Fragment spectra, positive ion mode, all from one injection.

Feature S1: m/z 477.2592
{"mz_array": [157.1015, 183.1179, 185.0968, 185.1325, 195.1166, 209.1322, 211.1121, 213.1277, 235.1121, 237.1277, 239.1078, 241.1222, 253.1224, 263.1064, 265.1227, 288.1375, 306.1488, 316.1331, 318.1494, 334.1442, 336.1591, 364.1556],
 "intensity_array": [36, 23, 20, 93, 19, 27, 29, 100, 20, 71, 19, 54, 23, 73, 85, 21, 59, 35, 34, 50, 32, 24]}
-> Unknown. Observed at 13.5 min.

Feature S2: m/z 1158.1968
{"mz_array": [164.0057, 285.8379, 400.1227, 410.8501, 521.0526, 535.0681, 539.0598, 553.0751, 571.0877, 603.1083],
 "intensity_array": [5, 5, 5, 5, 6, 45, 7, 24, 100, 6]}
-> No annotation. Observed at 13.1 min.

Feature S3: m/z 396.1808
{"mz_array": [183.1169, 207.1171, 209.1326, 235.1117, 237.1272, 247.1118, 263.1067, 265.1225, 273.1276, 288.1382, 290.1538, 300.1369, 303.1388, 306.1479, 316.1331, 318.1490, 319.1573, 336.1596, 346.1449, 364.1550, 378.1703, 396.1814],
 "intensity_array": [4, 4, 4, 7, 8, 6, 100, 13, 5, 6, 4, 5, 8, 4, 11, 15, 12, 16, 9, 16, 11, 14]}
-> Ion formula C23H26NO5+; adduct and structure open. Observed at 13.5 min.
Assigned peaks: 396.1814 precursor | 378.1703 C23H24NO4+ | 364.1550 C22H22NO4+ | 346.1449 C22H20NO3+ | 336.1596 C21H22NO3+ | 319.1573 C21H21NO2+• | 318.1490 C21H20NO2+ | 316.1331 C21H18NO2+ | 306.1479 C20H20NO2+ | 303.1388 C21H19O2+ | 300.1369 C21H18NO+ | 288.1382 C20H18NO+ | 273.1276 C20H17O+ | 265.1225 C18H17O2+ | 263.1067 C18H15O2+ | 247.1118 C18H15O+ | 237.1272 C17H17O+ | 235.1117 C17H15O+

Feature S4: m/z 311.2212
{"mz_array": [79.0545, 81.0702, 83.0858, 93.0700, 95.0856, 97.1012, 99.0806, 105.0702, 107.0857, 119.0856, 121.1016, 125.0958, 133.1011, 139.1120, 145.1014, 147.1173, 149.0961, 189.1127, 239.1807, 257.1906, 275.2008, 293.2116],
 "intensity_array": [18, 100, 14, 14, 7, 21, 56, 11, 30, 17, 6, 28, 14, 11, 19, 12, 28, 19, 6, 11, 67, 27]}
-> Ion formula C18H31O4+; adduct and structure open. Observed at 13.1 min.
Assigned peaks: 293.2116 C18H29O3+ | 275.2008 C18H27O2+ | 257.1906 C18H25O+ | 239.1807 C18H23+ | 189.1127 C9H17O4+ | 149.0961 C10H13O+ | 147.1173 C11H15+ | 145.1014 C11H13+ | 139.1120 C9H15O+ | 133.1011 C10H13+ | 125.0958 C8H13O+ | 121.1016 C9H13+ | 119.0856 C9H11+ | 107.0857 C8H11+ | 105.0702 C8H9+ | 99.0806 C6H11O+ | 97.1012 C7H13+ | 95.0856 C7H11+ | 93.0700 C7H9+ | 83.0858 C6H11+ | 81.0702 C6H9+ | 79.0545 C6H7+

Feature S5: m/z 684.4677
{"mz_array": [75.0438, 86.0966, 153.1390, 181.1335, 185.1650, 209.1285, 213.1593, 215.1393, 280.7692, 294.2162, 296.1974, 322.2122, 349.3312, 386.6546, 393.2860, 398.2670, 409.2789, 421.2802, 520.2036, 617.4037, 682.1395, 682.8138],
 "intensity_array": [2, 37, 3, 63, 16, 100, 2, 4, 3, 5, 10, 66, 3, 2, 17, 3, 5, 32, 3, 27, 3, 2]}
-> Unknown. Observed at 13.7 min.

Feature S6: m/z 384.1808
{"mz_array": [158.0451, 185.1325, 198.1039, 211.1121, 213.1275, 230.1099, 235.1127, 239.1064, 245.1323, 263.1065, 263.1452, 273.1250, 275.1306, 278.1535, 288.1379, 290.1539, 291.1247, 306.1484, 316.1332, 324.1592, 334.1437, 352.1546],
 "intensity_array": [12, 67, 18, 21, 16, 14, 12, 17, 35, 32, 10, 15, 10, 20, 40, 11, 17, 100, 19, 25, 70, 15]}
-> Ion formula C22H26NO5+; adduct and structure open. Observed at 13.5 min.
Assigned peaks: 352.1546 C21H22NO4+ | 334.1437 C21H20NO3+ | 324.1592 C20H22NO3+ | 316.1332 C21H18NO2+ | 306.1484 C20H20NO2+ | 291.1247 C19H17NO2+• | 290.1539 C20H20NO+ | 288.1379 C20H18NO+ | 278.1535 C19H20NO+ | 263.1065 C18H15O2+ | 245.1323 C19H17+ | 239.1064 C16H15O2+ | 235.1127 C17H15O+ | 230.1099 C18H14+• | 213.1275 C15H17O+ | 211.1121 C15H15O+ | 198.1039 C14H14O+• | 185.1325 C14H17+ | 158.0451 C6H8NO4+

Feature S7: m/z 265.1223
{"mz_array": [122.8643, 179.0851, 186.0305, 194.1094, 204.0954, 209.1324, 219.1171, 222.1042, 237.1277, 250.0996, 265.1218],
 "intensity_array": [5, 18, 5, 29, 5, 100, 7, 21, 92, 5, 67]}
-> Ion formula C18H17O2+; adduct and structure open. Possibly formed in the source. Observed at 13.4 min.
Assigned peaks: 265.1218 precursor | 237.1277 C17H17O+ | 222.1042 C16H14O+• | 219.1171 C17H15+ | 209.1324 C16H17+ | 194.1094 C15H14+• | 179.0851 C14H11+

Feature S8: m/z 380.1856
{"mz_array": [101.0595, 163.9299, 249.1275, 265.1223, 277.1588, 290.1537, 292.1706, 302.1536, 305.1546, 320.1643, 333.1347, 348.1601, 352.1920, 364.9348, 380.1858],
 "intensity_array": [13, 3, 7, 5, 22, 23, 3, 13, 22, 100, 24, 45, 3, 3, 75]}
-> Tentative composition C23H26NO4+. Observed at 14.2 min.
Assigned peaks: 380.1858 precursor | 348.1601 C22H22NO3+ | 333.1347 C21H19NO3+• | 320.1643 C21H22NO2+ | 305.1546 C21H21O2+ | 302.1536 C21H20NO+ | 290.1537 C20H20NO+ | 277.1588 C20H21O+ | 265.1223 C18H17O2+ | 249.1275 C18H17O+ | 101.0595 C5H9O2+

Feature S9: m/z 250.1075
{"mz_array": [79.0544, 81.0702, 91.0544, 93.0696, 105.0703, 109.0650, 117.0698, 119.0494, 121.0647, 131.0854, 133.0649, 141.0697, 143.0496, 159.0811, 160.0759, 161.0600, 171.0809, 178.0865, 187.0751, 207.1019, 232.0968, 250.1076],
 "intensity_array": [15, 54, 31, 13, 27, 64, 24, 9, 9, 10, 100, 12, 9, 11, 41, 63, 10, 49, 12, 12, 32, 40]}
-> Ion formula C13H16NO4+; adduct and structure open. Observed at 13.0 min.
Assigned peaks: 250.1076 precursor | 232.0968 C13H14NO3+ | 207.1019 C12H15O3+ | 187.0751 C12H11O2+ | 178.0865 C10H12NO2+ | 171.0809 C12H11O+ | 161.0600 C10H9O2+ | 160.0759 C10H10NO+ | 159.0811 C11H11O+ | 143.0496 C10H7O+ | 141.0697 C11H9+ | 133.0649 C9H9O+ | 131.0854 C10H11+ | 121.0647 C8H9O+ | 119.0494 C8H7O+ | 117.0698 C9H9+ | 109.0650 C7H9O+ | 105.0703 C8H9+ | 93.0696 C7H9+ | 91.0544 C7H7+ | 81.0702 C6H9+ | 79.0544 C6H7+

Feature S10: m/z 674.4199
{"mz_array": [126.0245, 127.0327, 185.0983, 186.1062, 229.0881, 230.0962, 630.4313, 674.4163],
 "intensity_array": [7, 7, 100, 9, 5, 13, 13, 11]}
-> No confident match or formula. Observed at 13.0 min.

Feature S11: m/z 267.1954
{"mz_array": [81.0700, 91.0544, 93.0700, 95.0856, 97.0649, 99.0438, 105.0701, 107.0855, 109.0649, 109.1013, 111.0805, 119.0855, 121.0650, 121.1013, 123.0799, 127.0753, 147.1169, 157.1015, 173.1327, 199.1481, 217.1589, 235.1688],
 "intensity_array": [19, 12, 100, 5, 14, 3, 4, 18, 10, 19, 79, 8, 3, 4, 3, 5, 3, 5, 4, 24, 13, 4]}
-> C16H27O3+; most likely C16H26O3 as [M+H]+. No structure assigned. Observed at 13.4 min.
Assigned peaks: 217.1589 C15H21O+ | 199.1481 C15H19+ | 127.0753 C7H11O2+ | 121.1013 C9H13+ | 119.0855 C9H11+ | 111.0805 C7H11O+ | 109.1013 C8H13+ | 109.0649 C7H9O+ | 107.0855 C8H11+ | 97.0649 C6H9O+ | 95.0856 C7H11+ | 93.0700 C7H9+ | 91.0544 C7H7+ | 81.0700 C6H9+

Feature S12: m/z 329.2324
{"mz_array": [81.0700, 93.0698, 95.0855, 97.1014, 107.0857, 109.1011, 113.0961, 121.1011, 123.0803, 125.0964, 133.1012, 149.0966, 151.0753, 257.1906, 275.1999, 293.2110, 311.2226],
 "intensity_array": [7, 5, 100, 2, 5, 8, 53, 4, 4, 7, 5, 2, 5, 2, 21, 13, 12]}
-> C18H33O5+; most likely C18H32O5 as [M+H]+. No structure assigned. Observed at 13.6 min.
Assigned peaks: 311.2226 C18H31O4+ | 293.2110 C18H29O3+ | 275.1999 C18H27O2+ | 151.0753 C9H11O2+ | 133.1012 C10H13+ | 125.0964 C8H13O+ | 123.0803 C8H11O+ | 113.0961 C7H13O+ | 109.1011 C8H13+ | 107.0857 C8H11+ | 95.0855 C7H11+ | 93.0698 C7H9+ | 81.0700 C6H9+

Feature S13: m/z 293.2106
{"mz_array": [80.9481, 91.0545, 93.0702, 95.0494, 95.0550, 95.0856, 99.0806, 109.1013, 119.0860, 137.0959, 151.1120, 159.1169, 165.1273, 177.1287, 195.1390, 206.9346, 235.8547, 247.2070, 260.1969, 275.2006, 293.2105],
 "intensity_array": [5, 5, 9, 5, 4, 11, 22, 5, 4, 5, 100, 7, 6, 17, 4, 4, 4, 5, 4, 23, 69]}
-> Ion formula C18H29O3+; adduct and structure open. Observed at 12.6 min.
Assigned peaks: 293.2105 precursor | 275.2006 C18H27O2+ | 247.2070 C17H27O+ | 195.1390 C12H19O2+ | 165.1273 C11H17O+ | 159.1169 C12H15+ | 151.1120 C10H15O+ | 137.0959 C9H13O+ | 119.0860 C9H11+ | 109.1013 C8H13+ | 99.0806 C6H11O+ | 95.0856 C7H11+ | 95.0494 C6H7O+ | 93.0702 C7H9+ | 91.0545 C7H7+

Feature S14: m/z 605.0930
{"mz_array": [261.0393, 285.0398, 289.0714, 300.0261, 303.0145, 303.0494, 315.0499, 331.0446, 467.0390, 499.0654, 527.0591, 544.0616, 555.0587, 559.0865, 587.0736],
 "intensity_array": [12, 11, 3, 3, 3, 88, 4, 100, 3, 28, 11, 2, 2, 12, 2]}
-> Ion formula C30H21O14+; adduct and structure open. Observed at 13.6 min.
Assigned peaks: 559.0865 C29H19O12+ | 527.0591 C28H15O11+ | 499.0654 C27H15O10+ | 331.0446 C16H11O8+ | 303.0494 C15H11O7+ | 285.0398 C15H9O6+ | 261.0393 C13H9O6+

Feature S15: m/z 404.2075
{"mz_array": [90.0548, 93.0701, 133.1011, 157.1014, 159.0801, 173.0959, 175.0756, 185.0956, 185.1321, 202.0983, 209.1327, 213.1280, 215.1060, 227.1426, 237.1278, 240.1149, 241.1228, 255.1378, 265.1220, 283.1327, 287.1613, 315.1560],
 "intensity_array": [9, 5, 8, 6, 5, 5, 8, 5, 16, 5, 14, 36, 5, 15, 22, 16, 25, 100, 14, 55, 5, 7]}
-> Ion formula C22H30NO6+; adduct and structure open. Observed at 13.9 min.
Assigned peaks: 283.1327 C18H19O3+ | 255.1378 C17H19O2+ | 241.1228 C16H17O2+ | 240.1149 C16H16O2+• | 237.1278 C17H17O+ | 227.1426 C16H19O+ | 215.1060 C14H15O2+ | 213.1280 C15H17O+ | 209.1327 C16H17+ | 185.1321 C14H17+ | 185.0956 C13H13O+ | 175.0756 C11H11O2+ | 173.0959 C12H13O+ | 159.0801 C11H11O+ | 157.1014 C12H13+ | 133.1011 C10H13+ | 93.0701 C7H9+ | 90.0548 C3H8NO2+

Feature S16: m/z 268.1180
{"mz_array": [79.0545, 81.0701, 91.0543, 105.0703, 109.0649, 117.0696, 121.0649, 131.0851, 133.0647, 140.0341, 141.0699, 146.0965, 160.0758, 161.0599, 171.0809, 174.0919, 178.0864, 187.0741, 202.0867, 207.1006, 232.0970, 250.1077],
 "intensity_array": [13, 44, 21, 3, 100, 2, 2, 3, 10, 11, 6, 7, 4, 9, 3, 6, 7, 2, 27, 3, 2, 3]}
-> C13H18NO5+; most likely C13H17NO5 as [M+H]+. No structure assigned. Observed at 13.0 min.
Assigned peaks: 202.0867 C12H12NO2+ | 178.0864 C10H12NO2+ | 174.0919 C11H12NO+ | 161.0599 C10H9O2+ | 146.0965 C10H12N+ | 141.0699 C11H9+ | 140.0341 C6H6NO3+ | 133.0647 C9H9O+ | 109.0649 C7H9O+ | 91.0543 C7H7+ | 81.0701 C6H9+ | 79.0545 C6H7+

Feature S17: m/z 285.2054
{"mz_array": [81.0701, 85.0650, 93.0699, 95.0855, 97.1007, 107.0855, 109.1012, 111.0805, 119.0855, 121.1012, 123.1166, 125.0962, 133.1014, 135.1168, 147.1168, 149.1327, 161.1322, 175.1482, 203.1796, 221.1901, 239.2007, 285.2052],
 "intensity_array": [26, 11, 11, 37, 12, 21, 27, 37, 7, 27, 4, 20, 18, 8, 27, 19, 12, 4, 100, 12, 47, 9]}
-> C16H29O4+; most likely C16H28O4 as [M+H]+. No structure assigned. Observed at 13.3 min.
Assigned peaks: 285.2052 precursor | 239.2007 C15H27O2+ | 221.1901 C15H25O+ | 203.1796 C15H23+ | 149.1327 C11H17+ | 147.1168 C11H15+ | 135.1168 C10H15+ | 133.1014 C10H13+ | 125.0962 C8H13O+ | 123.1166 C9H15+ | 121.1012 C9H13+ | 119.0855 C9H11+ | 111.0805 C7H11O+ | 109.1012 C8H13+ | 107.0855 C8H11+ | 97.1007 C7H13+ | 95.0855 C7H11+ | 93.0699 C7H9+ | 85.0650 C5H9O+ | 81.0701 C6H9+

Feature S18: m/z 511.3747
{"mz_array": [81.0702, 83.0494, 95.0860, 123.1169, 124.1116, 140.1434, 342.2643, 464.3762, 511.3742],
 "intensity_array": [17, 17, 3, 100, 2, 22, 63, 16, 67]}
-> C28H51N2O6+; most likely C28H50N2O6 as [M+H]+. No structure assigned. Observed at 12.9 min.
Assigned peaks: 511.3742 precursor | 342.2643 C19H36NO4+ | 140.1434 C9H18N+ | 123.1169 C9H15+ | 83.0494 C5H7O+ | 81.0702 C6H9+

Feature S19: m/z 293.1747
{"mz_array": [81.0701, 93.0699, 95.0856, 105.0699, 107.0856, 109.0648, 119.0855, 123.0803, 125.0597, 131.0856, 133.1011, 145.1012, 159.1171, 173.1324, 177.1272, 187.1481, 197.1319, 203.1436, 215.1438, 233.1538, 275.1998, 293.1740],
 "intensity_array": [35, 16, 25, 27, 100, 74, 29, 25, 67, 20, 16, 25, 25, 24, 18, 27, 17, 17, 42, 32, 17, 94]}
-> Ion formula C17H25O4+; adduct and structure open. Observed at 13.7 min.
Assigned peaks: 293.1740 precursor | 233.1538 C15H21O2+ | 215.1438 C15H19O+ | 203.1436 C14H19O+ | 197.1319 C15H17+ | 187.1481 C14H19+ | 177.1272 C12H17O+ | 173.1324 C13H17+ | 159.1171 C12H15+ | 145.1012 C11H13+ | 133.1011 C10H13+ | 131.0856 C10H11+ | 125.0597 C7H9O2+ | 123.0803 C8H11O+ | 119.0855 C9H11+ | 109.0648 C7H9O+ | 107.0856 C8H11+ | 105.0699 C8H9+ | 95.0856 C7H11+ | 93.0699 C7H9+ | 81.0701 C6H9+

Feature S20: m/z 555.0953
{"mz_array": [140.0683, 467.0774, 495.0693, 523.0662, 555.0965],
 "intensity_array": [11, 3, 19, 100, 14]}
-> Unknown. Observed at 14.1 min.

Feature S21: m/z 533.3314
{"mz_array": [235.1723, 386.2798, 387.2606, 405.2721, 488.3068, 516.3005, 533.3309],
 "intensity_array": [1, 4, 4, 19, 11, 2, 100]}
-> C26H46N4NaO6+; most likely C26H46N4O6 as [M+Na]+. No structure assigned. Observed at 13.9 min.

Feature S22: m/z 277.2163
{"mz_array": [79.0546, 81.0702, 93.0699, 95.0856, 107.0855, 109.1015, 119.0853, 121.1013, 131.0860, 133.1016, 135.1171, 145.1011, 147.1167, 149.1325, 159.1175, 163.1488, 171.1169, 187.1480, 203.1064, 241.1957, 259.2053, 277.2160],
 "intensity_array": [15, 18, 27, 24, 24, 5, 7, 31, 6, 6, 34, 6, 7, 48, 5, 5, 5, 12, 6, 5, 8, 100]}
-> Ion formula C18H29O2+; adduct and structure open. Likely class: Prenol lipids. Observed at 12.6 min.
Assigned peaks: 277.2160 precursor | 259.2053 C18H27O+ | 241.1957 C18H25+ | 187.1480 C14H19+ | 163.1488 C12H19+ | 159.1175 C12H15+ | 149.1325 C11H17+ | 147.1167 C11H15+ | 145.1011 C11H13+ | 135.1171 C10H15+ | 133.1016 C10H13+ | 131.0860 C10H11+ | 121.1013 C9H13+ | 119.0853 C9H11+ | 109.1015 C8H13+ | 107.0855 C8H11+ | 95.0856 C7H11+ | 93.0699 C7H9+ | 81.0702 C6H9+ | 79.0546 C6H7+

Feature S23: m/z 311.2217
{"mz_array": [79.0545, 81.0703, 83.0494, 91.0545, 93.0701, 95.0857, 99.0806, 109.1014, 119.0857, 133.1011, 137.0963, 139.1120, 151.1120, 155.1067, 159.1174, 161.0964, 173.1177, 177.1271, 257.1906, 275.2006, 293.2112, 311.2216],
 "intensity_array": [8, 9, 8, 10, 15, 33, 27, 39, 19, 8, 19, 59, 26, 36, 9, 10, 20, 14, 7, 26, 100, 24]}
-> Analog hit: FA 18:2;O | [M+H]+ | delta +13.9793 | +O -H2. 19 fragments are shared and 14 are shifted. Ion C18H31O4+, neutral C18H30O4. The scaffold is a hypothesis. Observed at 12.7 min.
Assigned peaks: 311.2216 precursor | 293.2112 C18H29O3+ | 275.2006 C18H27O2+ | 257.1906 C18H25O+ | 177.1271 C12H17O+ | 161.0964 C11H13O+ | 159.1174 C12H15+ | 151.1120 C10H15O+ | 139.1120 C9H15O+ | 137.0963 C9H13O+ | 133.1011 C10H13+ | 119.0857 C9H11+ | 109.1014 C8H13+ | 99.0806 C6H11O+ | 95.0857 C7H11+ | 93.0701 C7H9+ | 81.0703 C6H9+ | 79.0545 C6H7+

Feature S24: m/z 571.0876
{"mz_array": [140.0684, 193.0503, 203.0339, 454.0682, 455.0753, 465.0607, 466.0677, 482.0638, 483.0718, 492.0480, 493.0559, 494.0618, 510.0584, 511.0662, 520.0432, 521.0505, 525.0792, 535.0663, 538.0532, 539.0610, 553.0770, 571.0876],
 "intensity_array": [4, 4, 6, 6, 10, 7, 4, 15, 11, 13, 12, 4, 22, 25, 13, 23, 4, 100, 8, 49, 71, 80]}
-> C30H19O12+; most likely C30H18O12 as [M+H]+. No structure assigned. Observed at 13.1 min.
Assigned peaks: 571.0876 precursor | 553.0770 C30H17O11+ | 539.0610 C29H15O11+ | 511.0662 C28H15O10+ | 483.0718 C27H15O9+ | 482.0638 C27H14O9+• | 455.0753 C26H15O8+ | 203.0339 C11H7O4+

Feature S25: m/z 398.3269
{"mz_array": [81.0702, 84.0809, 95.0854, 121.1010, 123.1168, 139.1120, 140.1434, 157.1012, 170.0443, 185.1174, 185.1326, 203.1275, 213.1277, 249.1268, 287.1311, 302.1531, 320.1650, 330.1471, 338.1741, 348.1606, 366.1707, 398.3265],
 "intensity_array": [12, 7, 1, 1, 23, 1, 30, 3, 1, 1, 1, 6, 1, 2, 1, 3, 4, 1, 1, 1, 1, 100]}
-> Ion formula C23H44NO4+; adduct and structure open. Observed at 14.0 min.
Assigned peaks: 398.3265 precursor | 203.1275 C10H19O4+ | 157.1012 C12H13+ | 140.1434 C9H18N+ | 123.1168 C9H15+ | 121.1010 C9H13+ | 84.0809 C5H10N+ | 81.0702 C6H9+

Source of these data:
Organism: Fusarium culmorum
Mass spectrometer: Q-Exactive
Preparation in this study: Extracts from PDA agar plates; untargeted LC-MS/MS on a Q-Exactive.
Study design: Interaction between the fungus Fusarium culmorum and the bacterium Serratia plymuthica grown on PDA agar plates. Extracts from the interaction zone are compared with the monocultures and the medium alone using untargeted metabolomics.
Medium: PDA agar
Treatment: monoculture
Title: Fusarium - Serratia Interaction
